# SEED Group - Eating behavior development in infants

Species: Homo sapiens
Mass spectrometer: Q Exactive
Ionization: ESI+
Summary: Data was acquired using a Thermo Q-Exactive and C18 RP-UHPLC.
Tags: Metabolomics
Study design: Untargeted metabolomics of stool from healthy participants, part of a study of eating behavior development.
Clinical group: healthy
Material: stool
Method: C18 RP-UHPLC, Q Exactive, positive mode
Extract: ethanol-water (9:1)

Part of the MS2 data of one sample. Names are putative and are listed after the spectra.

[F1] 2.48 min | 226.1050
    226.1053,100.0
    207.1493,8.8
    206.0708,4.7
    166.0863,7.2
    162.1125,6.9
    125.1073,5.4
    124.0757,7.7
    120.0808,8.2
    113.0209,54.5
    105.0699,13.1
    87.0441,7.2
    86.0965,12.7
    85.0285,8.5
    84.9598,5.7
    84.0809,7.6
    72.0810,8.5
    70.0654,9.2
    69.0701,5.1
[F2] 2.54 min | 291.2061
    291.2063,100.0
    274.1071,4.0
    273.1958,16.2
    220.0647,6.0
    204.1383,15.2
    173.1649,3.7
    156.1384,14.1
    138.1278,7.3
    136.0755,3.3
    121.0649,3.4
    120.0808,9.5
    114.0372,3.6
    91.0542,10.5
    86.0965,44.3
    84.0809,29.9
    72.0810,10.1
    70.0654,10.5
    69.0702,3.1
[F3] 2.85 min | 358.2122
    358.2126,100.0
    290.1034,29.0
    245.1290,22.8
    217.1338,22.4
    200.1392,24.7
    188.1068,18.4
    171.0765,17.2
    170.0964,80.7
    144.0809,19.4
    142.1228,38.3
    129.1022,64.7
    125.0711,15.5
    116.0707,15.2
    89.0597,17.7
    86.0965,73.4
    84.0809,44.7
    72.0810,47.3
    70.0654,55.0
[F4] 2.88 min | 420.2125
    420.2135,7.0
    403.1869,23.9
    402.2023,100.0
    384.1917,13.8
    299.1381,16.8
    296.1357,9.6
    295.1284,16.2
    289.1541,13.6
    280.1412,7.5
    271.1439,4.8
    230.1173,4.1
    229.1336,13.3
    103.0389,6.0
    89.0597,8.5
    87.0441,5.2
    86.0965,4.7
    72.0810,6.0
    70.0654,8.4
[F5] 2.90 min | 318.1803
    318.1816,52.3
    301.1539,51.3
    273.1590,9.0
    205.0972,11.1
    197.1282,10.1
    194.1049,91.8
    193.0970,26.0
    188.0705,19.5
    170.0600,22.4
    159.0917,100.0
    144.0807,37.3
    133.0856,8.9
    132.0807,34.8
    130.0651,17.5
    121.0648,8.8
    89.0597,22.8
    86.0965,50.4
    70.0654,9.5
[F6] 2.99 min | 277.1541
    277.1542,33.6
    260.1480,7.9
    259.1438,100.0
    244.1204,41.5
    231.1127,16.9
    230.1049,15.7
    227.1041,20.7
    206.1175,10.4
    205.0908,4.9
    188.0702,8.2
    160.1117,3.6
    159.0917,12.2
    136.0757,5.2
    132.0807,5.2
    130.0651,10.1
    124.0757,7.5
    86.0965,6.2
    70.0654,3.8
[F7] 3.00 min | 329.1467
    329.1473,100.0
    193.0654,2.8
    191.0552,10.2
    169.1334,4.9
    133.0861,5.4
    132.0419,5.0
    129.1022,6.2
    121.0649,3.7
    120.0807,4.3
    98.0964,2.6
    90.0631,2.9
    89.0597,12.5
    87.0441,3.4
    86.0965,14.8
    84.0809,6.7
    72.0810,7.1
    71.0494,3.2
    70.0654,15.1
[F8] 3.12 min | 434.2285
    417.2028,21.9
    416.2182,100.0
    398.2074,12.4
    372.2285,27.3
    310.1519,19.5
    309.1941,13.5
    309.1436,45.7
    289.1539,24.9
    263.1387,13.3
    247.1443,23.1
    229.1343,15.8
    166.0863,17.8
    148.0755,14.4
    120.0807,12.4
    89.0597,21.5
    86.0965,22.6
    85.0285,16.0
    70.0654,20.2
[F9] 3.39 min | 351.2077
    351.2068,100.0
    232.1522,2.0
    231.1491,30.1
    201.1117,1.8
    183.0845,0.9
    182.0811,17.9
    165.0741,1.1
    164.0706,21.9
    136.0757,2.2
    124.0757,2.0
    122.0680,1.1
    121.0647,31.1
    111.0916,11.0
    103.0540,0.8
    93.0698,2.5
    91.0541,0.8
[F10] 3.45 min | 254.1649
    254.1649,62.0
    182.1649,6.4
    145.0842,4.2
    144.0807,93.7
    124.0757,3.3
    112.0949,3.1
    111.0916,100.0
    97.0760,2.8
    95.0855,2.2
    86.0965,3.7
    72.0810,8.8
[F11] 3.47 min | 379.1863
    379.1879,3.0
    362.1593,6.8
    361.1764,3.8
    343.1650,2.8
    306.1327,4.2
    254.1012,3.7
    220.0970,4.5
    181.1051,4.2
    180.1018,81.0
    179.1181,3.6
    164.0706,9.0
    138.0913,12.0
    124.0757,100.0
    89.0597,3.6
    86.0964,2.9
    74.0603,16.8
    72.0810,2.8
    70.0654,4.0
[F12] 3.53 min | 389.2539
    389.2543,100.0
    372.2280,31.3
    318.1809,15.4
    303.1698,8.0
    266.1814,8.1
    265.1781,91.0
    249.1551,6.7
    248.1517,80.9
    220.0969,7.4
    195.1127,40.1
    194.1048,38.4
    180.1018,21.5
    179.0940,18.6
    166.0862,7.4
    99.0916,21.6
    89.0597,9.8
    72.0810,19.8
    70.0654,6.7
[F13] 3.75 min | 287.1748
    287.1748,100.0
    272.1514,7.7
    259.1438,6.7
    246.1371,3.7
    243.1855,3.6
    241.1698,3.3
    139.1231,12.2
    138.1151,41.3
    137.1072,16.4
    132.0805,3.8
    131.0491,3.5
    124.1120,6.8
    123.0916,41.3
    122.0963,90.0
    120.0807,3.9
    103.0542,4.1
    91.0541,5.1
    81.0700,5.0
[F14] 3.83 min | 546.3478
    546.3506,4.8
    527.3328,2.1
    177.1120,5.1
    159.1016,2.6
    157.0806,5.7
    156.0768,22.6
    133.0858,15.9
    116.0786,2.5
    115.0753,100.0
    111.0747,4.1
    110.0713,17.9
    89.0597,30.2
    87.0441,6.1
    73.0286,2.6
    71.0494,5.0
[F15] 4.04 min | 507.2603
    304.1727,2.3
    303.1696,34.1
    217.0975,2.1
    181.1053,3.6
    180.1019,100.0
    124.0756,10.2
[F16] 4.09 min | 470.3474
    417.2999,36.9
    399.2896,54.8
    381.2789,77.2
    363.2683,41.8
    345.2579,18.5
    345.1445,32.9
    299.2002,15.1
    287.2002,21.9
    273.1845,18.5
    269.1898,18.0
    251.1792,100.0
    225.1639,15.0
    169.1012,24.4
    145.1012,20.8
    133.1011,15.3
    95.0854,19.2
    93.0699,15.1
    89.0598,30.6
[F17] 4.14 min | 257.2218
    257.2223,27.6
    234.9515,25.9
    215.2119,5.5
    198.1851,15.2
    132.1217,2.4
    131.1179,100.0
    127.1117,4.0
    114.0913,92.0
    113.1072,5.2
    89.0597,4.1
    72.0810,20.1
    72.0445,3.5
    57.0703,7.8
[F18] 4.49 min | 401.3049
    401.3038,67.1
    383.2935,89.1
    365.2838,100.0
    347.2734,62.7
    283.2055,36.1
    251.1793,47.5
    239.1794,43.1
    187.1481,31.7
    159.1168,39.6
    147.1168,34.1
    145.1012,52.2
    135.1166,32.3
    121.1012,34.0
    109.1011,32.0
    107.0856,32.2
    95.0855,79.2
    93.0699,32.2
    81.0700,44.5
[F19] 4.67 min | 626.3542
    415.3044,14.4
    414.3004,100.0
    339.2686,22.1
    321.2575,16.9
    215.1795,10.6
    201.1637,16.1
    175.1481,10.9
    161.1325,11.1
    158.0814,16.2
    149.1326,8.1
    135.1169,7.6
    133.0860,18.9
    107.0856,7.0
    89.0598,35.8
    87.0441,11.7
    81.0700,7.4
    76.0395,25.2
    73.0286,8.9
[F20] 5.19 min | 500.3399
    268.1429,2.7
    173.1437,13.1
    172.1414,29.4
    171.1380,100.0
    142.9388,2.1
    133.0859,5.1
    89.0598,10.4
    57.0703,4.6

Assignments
F1 (226.1050): Likely formula C9H17NO4 ([M+Na]+, ion C9H17NNaO4+). This ion alone may not settle the call. Confidence 0.91.
Peak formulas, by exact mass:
  226.1053: C9H17NNaO4+ (precursor)
  166.0863: C9H12NO2+ loss of H5NaO2
  162.1125: C7H16NO3+ loss of C2HNaO
  124.0757: C7H10NO+
  120.0808: C8H10N+
  113.0209: C3H6NaO3+
  105.0699: C8H9+
  87.0441: C4H7O2+
  86.0965: C5H12N+
  85.0285: C4H5O2+
  84.0809: C5H10N+
  72.0810: C4H10N+
  70.0654: C4H8N+
  69.0701: C5H9+
F2 (291.2061): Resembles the [M+H]+ spectrum of a known compound (CCCC(=O)NCCCCCNC(C)=O, m/z 215.1754); the precursor differs by +C6H4. So [M+H]+ of C17H26N2O2. The scaffold is a hypothesis.
Peak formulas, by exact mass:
  291.2063: C17H27N2O2+ (precursor)
  273.1958: C17H25N2O+ loss of H2O
  204.1383: C13H18NO+ loss of C4H9NO
  173.1649: C9H21N2O+
  156.1384: C9H18NO+
  138.1278: C9H16N+
  136.0755: C8H10NO+
  86.0965: C5H12N+
  84.0809: C5H10N+
  72.0810: C4H10N+
  70.0654: C4H8N+
  69.0702: C5H9+
F3 (358.2122): The ion is C20H28N3O3+. This ion alone may not settle the call. Confidence 0.93.
Peak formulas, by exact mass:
  358.2126: C20H28N3O3+ (precursor)
  245.1290: C14H17N2O2+
  217.1338: C13H17N2O+
  200.1392: C9H18N3O2+
  188.1068: C12H14NO+
  171.0765: C7H11N2O3+
  170.0964: C12H12N+
  144.0809: C10H10N+
  142.1228: C8H16NO+
  129.1022: C6H13N2O+
  125.0711: C6H9N2O+
  116.0707: C5H10NO2+
  86.0965: C5H12N+
  84.0809: C5H10N+
  72.0810: C4H10N+
  70.0654: C4H8N+
F4 (420.2125): Likely formula C21H29N3O6 ([M+H]+, ion C21H30N3O6+). Confidence 0.72.
Peak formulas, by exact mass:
  420.2135: C21H30N3O6+ (precursor)
  403.1869: C21H27N2O6+ loss of NH3
  402.2023: C21H28N3O5+ loss of H2O
  384.1917: C21H26N3O4+ loss of 2 H2O
  299.1381: C17H19N2O3+
  295.1284: C14H19N2O5+
  289.1541: C16H21N2O3+
  271.1439: C16H19N2O2+
  230.1173: C14H16NO2+
  229.1336: C14H17N2O+
  103.0389: C4H7O3+
  87.0441: C4H7O2+
  86.0965: C5H12N+
  72.0810: C4H10N+
  70.0654: C4H8N+
F5 (318.1803): Tentative composition C17H24N3O3+. Confidence 0.82.
Peak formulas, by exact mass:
  318.1816: C17H24N3O3+ (precursor)
  301.1539: C17H21N2O3+ loss of NH3
  273.1590: C16H21N2O2+ loss of CH3NO
  205.0972: C11H13N2O2+
  197.1282: C10H17N2O2+
  194.1049: C10H14N2O2+•
  193.0970: C10H13N2O2+
  188.0705: C11H10NO2+
  170.0600: C11H8NO+
  159.0917: C10H11N2+
  144.0807: C10H10N+
  132.0807: C9H10N+
  130.0651: C9H8N+
  121.0648: C8H9O+
  86.0965: C5H12N+
  70.0654: C4H8N+
F6 (277.1541): Likely formula C15H20N2O3 ([M+H]+, ion C15H21N2O3+).
Peak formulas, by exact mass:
  277.1542: C15H21N2O3+ (precursor)
  259.1438: C15H19N2O2+ loss of H2O
  244.1204: C14H16N2O2+•
  231.1127: C13H15N2O2+ loss of C2H6O
  230.1049: C13H14N2O2+•
  206.1175: C12H16NO2+ loss of C3H5NO
  188.0702: C11H10NO2+ loss of C4H11NO
  159.0917: C10H11N2+
  136.0757: C8H10NO+
  132.0807: C9H10N+
  130.0651: C9H8N+
  124.0757: C7H10NO+
  86.0965: C5H12N+
F7 (329.1467): The ion is C16H22N2NaO4+. This ion alone may not settle the call. Confidence 0.97.
Peak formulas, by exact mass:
  329.1473: C16H22N2NaO4+ (precursor)
  193.0654: C14H9O+
  191.0552: C8H10NNaO3+•
  169.1334: C9H17N2O+
  132.0419: C6H7NNaO+
  129.1022: C6H13N2O+
  121.0649: C8H9O+
  120.0807: C8H10N+
  98.0964: C6H12N+
  87.0441: C4H7O2+
  86.0965: C5H12N+
  84.0809: C5H10N+
  72.0810: C4H10N+
  71.0494: C4H7O+
  70.0654: C4H8N+
F8 (434.2285): Likely formula C22H31N3O6 ([M+H]+, ion C22H32N3O6+).
Peak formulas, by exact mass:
  417.2028: C22H29N2O6+ loss of NH3
  416.2182: C22H30N3O5+ loss of H2O
  398.2074: C22H28N3O4+ loss of 2 H2O
  372.2285: C21H30N3O3+ loss of CH2O3
  310.1519: C15H22N2O5+•
  309.1941: C17H27NO4+•
  309.1436: C15H21N2O5+
  289.1539: C16H21N2O3+
  263.1387: C14H19N2O3+
  247.1443: C14H19N2O2+
  229.1343: C14H17N2O+
  166.0863: C9H12NO2+
  148.0755: C9H10NO+
  120.0807: C8H10N+
  86.0965: C5H12N+
  85.0285: C4H5O2+
  70.0654: C4H8N+
F9 (351.2077): The ion is C22H27N2O2+.
Peak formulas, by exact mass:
  351.2068: C22H27N2O2+ (precursor)
  231.1491: C14H19N2O+
  164.0706: C9H10NO2+
  136.0757: C8H10NO+
  124.0757: C7H10NO+
  121.0647: C8H9O+
  111.0916: C6H11N2+
  93.0698: C7H9+
F10 (254.1649): Likely formula C16H19N3 ([M+H]+, ion C16H20N3+).
Peak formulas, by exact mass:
  254.1649: C16H20N3+ (precursor)
  144.0807: C10H10N+
  111.0916: C6H11N2+
  72.0810: C4H10N+
F11 (379.1863): Likely formula C19H26N2O6 ([M+H]+, ion C19H27N2O6+). Confidence 0.79.
Peak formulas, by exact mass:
  379.1879: C19H27N2O6+ (precursor)
  362.1593: C19H24NO6+ loss of NH3
  306.1327: C16H20NO5+ loss of C3H7NO
  220.0970: C12H14NO3+
  180.1018: C10H14NO2+
  164.0706: C9H10NO2+
  138.0913: C8H12NO+
  124.0757: C7H10NO+
  74.0603: C3H8NO+
  70.0654: C4H8N+
F12 (389.2539): Tentative composition C21H33N4O3+. This ion alone may not settle the call.
Peak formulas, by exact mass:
  389.2543: C21H33N4O3+ (precursor)
  372.2280: C21H30N3O3+ loss of NH3
  318.1809: C17H24N3O3+ loss of C4H9N
  303.1698: C17H23N2O3+ loss of C4H10N2
  265.1781: C14H23N3O2+•
  248.1517: C14H20N2O2+•
  220.0969: C12H14NO3+
  195.1127: C10H15N2O2+
  194.1048: C10H14N2O2+•
  180.1018: C10H14NO2+
  179.0940: C10H13NO2+•
  166.0862: C9H12NO2+
  99.0916: C5H11N2+
  72.0810: C4H10N+
  70.0654: C4H8N+
F13 (287.1748): Likely formula C17H22N2O2 ([M+H]+, ion C17H23N2O2+).
Peak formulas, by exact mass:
  287.1748: C17H23N2O2+ (precursor)
  259.1438: C15H19N2O2+ loss of C2H4
  139.1231: C8H15N2+
  137.1072: C8H13N2+
  132.0805: C9H10N+
  124.1120: C8H14N+
  123.0916: C7H11N2+
  122.0963: C8H12N+
  120.0807: C8H10N+
  103.0542: C8H7+
  91.0541: C7H7+
  81.0700: C6H9+
F14 (546.3478): Likely formula C24H48O12 ([M+NH4]+, ion C24H52NO12+).
Peak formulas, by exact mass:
  546.3506: C24H52NO12+ (precursor)
  177.1120: C8H17O4+
  115.0753: C6H11O2+
  89.0597: C4H9O2+
  87.0441: C4H7O2+
  71.0494: C4H7O+
Ranked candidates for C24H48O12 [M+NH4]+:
  0.34 CC(C)C(=O)OCCOCCOCCOCCOCCOCCOCCOCCOCCOCCO
  0.09 CCCC(=O)OCCOCCOCCOCCOCCOCCOCCOCCOCCOCCO (in silico)
  0.05 C=COCCOCCOCCOCCOCCOCCOCCOCCOCCOCCOCCO
  0.52 something else
F15 (507.2603): Unassigned.
F16 (470.3474): Likely formula C26H44O6 ([M+NH4]+, ion C26H48NO6+). Confidence 0.94.
Peak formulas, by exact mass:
  417.2999: C26H41O4+ loss of 2 H2O + NH3
  399.2896: C26H39O3+ loss of H9NO3
  381.2789: C26H37O2+ loss of H11NO4
  251.1792: C19H23+
  225.1639: C17H21+
  169.1012: C13H13+
  145.1012: C11H13+
  95.0854: C7H11+
  93.0699: C7H9+
Ranked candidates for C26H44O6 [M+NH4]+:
  0.09 CCC1C(O)C2C(CC(O)C3(C)C2CC(O)C3C(C)CCC(=O)O)C2(C)CCC(O)CC12
  0.03 CC(C=CC(C)C1CC(O)C2C1(C)CCC1C3(C)CCC(O)C(O)C3C(O)CC12O)CO
  0.88 something else
F17 (257.2218): Likely formula C14H28N2O2 ([M+H]+, ion C14H29N2O2+). Class: Carboxylic acids and derivatives. Confidence 0.99.
Peak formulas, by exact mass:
  257.2223: C14H29N2O2+ (precursor)
  215.2119: C12H27N2O+ loss of C2H2O
  198.1851: C12H24NO+ loss of C2H5NO
  131.1179: C6H15N2O+
  114.0913: C6H12NO+
  113.1072: C6H13N2+
  72.0810: C4H10N+
  57.0703: C4H9+
Ranked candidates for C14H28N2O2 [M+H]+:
  0.22 CCCCCCCC(=O)NCCCCNC(C)=O (in silico)
  0.78 something else
F18 (401.3049): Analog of Alfaxalone (CC(=O)C1CCC2C3CCC4CC(O)CCC4(C)C3C(=O)CC12C); mass difference +68.0626, +C5H8. Likely C26H40O3, observed as [M+H]+. The link is tentative.
Peak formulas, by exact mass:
  401.3038: C26H41O3+ (precursor)
  383.2935: C26H39O2+ loss of H2O
  365.2838: C26H37O+ loss of 2 H2O
  347.2734: C26H35+ loss of 3 H2O
  283.2055: C20H27O+
  239.1794: C18H23+
  187.1481: C14H19+
  159.1168: C12H15+
  147.1168: C11H15+
  145.1012: C11H13+
  135.1166: C10H15+
  121.1012: C9H13+
  109.1011: C8H13+
  107.0856: C8H11+
  95.0855: C7H11+
  93.0699: C7H9+
  81.0700: C6H9+
F19 (626.3542): Likely formula C32H51NO11 ([M+H]+, ion C32H52NO11+). Confidence 0.93.
Peak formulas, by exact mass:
  414.3004: C26H40NO3+
  339.2686: C24H35O+
  321.2575: C24H33+
  215.1795: C16H23+
  201.1637: C15H21+
  175.1481: C13H19+
  161.1325: C12H17+
  158.0814: C7H12NO3+
  149.1326: C11H17+
  135.1169: C10H15+
  107.0856: C8H11+
  89.0598: C4H9O2+
  87.0441: C4H7O2+
  81.0700: C6H9+
  76.0395: C2H6NO2+
  73.0286: C3H5O2+
Ranked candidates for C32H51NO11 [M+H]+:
  0.17 Glycochenodeoxycholic acid 3-glucuronide, CC(CCC(=O)NCC(=O)O)C1CCC2C3C(O)CC4CC(OC5OC(C(=O)O)C(O)C(O)C5O)CCC4(C)C3CCC12C
  0.12 CC(CCC(=O)NCC(=O)O)C1CCC2C3CCC4CC(OC5OC(C(=O)O)C(O)C(O)C5O)CCC4(C)C3CC(O)C12C (in silico)
  0.71 something else
F20 (500.3399): Likely formula C23H46O10 ([M+NH4]+, ion C23H50NO10+).
Peak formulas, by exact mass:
  171.1380: C10H19O2+
  89.0598: C4H9O2+
  57.0703: C4H9+
Ranked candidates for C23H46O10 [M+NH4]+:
  0.09 CCCCCCCC(=O)OCCOCCOCC(O)COCCOCCOCCOCCO (in silico)
  0.07 CCCCCCCC(=O)OCCOCC(O)COCCOCCOCCOCCOCCO (in silico)
  0.84 something else
